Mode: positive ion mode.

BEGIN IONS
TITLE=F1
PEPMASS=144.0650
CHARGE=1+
55.0539 167 C4H7+
56.0491 653 C3H6N+
69.0693 672 C5H9+
70.0646 705 C4H8N+
84.0437 231 C4H6NO+
86.0595 143 C4H8NO+
86.0958 185
88.0387 740 C3H6NO2+
98.0593 999 C5H8NO+
98.0957 666
115.0535 138
116.1062 163
129.9949 257
144.0649 351 C6H10NO3+ precursor
END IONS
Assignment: Ion formula C6H10NO3+; adduct and structure open. (p = 0.98). Retention time: 14.2 min.

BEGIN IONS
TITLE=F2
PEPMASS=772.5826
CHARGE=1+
86.0957 145 C5H12N+
124.9991 80 C2H6O4P+
184.0726 999 C5H15NO4P+
185.0760 123
186.0775 38
END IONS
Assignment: Ion formula C43H83NO8P+; adduct and structure open. Likely class: Glycerophospholipids. (p = 0.99). Retention time: 14.2 min.

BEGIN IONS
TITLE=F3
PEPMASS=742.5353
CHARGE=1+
55.0538 192 C4H7+
67.0536 439 C5H7+
69.0693 304 C5H9+
81.0691 513 C6H9+
83.0848 244 C6H11+
93.0691 133 C7H9+
95.0847 517 C7H11+
97.1004 159 C7H13+
107.0847 114 C8H11+
109.1002 269 C8H13+
121.1002 131 C9H13+
123.1160 108 C9H15+
135.1158 125 C10H15+
601.5175 999
END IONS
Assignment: PE 36:3, C41H76NO8P, [M+H]+; phosphatidylethanolamine by its class-specific fragments. Retention time: 14.2 min.

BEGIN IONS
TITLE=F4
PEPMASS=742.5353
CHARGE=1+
55.0539 200 C4H7+
67.0537 459 C5H7+
69.0693 291 C5H9+
79.0537 154 C6H7+
81.0692 514 C6H9+
82.0726 136
83.0848 217 C6H11+
95.0848 467 C7H11+
96.0882 159
97.1006 146 C7H13+
109.1005 202 C8H13+
184.0725 261 C5H15NO4P+
602.5201 127
603.5238 999
END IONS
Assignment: Ion formula C41H77NO8P+; adduct and structure open. Likely class: Glycerophospholipids. (p = 0.97). Retention time: 14.2 min.

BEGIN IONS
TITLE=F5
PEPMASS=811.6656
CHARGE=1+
60.0803 44 C3H10N+
86.0958 193 C5H12N+
124.9991 96
184.0727 999
185.0761 145
186.0777 49
END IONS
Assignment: Ion formula C45H93N2NaO6P+; adduct and structure open. Another ion of the same compound would help confirm this. (p = 0.91). Retention time: 14.2 min.

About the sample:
MS platform: Orbitrap Fusion Lumos
Run type: blank
Method: C18 HSS T3, positive mode
Dataset: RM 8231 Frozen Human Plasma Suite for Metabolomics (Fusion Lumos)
